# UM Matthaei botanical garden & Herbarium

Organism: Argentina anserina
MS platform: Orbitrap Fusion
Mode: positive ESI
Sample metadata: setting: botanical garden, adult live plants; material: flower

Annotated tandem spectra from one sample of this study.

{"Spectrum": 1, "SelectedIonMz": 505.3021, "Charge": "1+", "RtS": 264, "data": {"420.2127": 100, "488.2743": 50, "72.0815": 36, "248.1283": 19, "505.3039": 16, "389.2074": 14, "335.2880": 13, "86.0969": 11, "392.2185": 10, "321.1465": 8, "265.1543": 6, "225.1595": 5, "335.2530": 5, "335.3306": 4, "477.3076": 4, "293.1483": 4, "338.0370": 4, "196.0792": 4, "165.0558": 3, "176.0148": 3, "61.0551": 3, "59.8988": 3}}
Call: Ion formula C26H41N4O6+; adduct and structure open.
Peak assignments: 72.0815 = C4H10N+; 86.0969 = C5H12N+; 248.1283 = C14H18NO3+; 321.1465 = C16H21N2O5+; 389.2074 = C21H29N2O5+; 392.2185 = C20H30N3O5+; 420.2127 = C21H30N3O6+ (loss of C5H11N); 505.3039 = C26H41N4O6+ (precursor)

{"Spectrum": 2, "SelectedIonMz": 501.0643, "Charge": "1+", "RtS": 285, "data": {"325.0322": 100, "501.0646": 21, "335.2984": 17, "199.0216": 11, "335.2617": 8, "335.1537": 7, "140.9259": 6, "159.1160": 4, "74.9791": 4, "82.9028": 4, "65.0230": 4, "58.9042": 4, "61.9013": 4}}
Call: Ion C21H18NaO13+, likely [M+Na]+ of C21H18O13; structure open.
Peak assignments: 199.0216 = C6H8NaO6+; 325.0322 = C15H10NaO7+; 501.0646 = C21H18NaO13+ (precursor)
Candidates for C21H18O13 [M+Na]+, with the chance of each: Quercetin-3-O-glucuronide, O=C(O)C1OC(Oc2c(-c3ccc(O)c(O)c3)oc3cc(O)cc(O)c3c2=O)C(O)C(O)C1O: 13%; O=C(O)C1OC(Oc2cc(O)cc3oc(-c4ccc(O)c(O)c4)c(O)c(=O)c23)C(O)C(O)C1O: 3%; Quercetin-4'-glucuronide, O=C(O)C1OC(Oc2ccc(-c3oc4cc(O)cc(O)c4c(=O)c3O)cc2O)C(O)C(O)C1O: 3%; not listed: 81%

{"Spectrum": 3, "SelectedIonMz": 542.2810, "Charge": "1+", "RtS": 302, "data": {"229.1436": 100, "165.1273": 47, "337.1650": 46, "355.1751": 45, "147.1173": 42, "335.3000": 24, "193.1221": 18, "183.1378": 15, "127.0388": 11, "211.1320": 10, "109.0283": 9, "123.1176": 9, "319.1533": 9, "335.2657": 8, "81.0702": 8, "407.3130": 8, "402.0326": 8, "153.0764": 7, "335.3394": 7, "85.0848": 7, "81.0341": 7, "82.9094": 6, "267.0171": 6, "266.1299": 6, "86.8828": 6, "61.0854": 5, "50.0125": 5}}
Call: Ion C23H44NO13+, likely [M+NH4]+ of C23H40O13; structure open.
Peak assignments: 81.0341 = C5H5O+; 81.0702 = C6H9+; 109.0283 = C6H5O2+; 123.1176 = C9H15+; 127.0388 = C6H7O3+; 147.1173 = C11H15+; 153.0764 = C5H13O5+; 165.1273 = C11H17O+; 183.1378 = C11H19O2+; 193.1221 = C12H17O2+; 229.1436 = C12H21O4+

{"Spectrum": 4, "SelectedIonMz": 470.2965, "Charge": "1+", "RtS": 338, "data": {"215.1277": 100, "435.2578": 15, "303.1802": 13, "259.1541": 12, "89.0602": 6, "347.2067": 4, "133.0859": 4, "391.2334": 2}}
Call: Ion C21H44NO10+, likely [M+NH4]+ of C21H40O10; structure open.
Peak assignments: 89.0602 = C4H9O2+; 215.1277 = C11H19O4+
Candidates for C21H40O10 [M+NH4]+, with the chance of each: O=C(O)CCCCCCCC(=O)OCCOCCOCCOCCOCCOCCO (in silico): 21%; not listed: 79%

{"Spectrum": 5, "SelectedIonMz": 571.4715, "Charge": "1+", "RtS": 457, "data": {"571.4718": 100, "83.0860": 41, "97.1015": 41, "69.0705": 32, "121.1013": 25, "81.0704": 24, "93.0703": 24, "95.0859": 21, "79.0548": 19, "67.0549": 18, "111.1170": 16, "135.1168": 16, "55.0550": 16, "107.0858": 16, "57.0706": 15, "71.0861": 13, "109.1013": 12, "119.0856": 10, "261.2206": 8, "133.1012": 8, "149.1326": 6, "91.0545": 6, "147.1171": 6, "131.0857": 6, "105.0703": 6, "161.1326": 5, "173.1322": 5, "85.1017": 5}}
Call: Ion formula C35H64NaO4+; adduct and structure open. Another ion of the same compound would help confirm this.
Peak assignments: 55.0550 = C4H7+; 57.0706 = C4H9+; 67.0549 = C5H7+; 69.0705 = C5H9+; 71.0861 = C5H11+; 79.0548 = C6H7+; 81.0704 = C6H9+; 83.0860 = C6H11+; 85.1017 = C6H13+; 91.0545 = C7H7+; 93.0703 = C7H9+; 95.0859 = C7H11+; 97.1015 = C7H13+; 105.0703 = C8H9+; 107.0858 = C8H11+; 109.1013 = C8H13+; 111.1170 = C8H15+; 119.0856 = C9H11+; 121.1013 = C9H13+; 131.0857 = C10H11+; 133.1012 = C10H13+; 135.1168 = C10H15+; 147.1171 = C11H15+; 149.1326 = C11H17+; 161.1326 = C12H17+; 173.1322 = C13H17+; 261.2206 = C16H30NaO+; 571.4718 = C35H64NaO4+ (precursor)
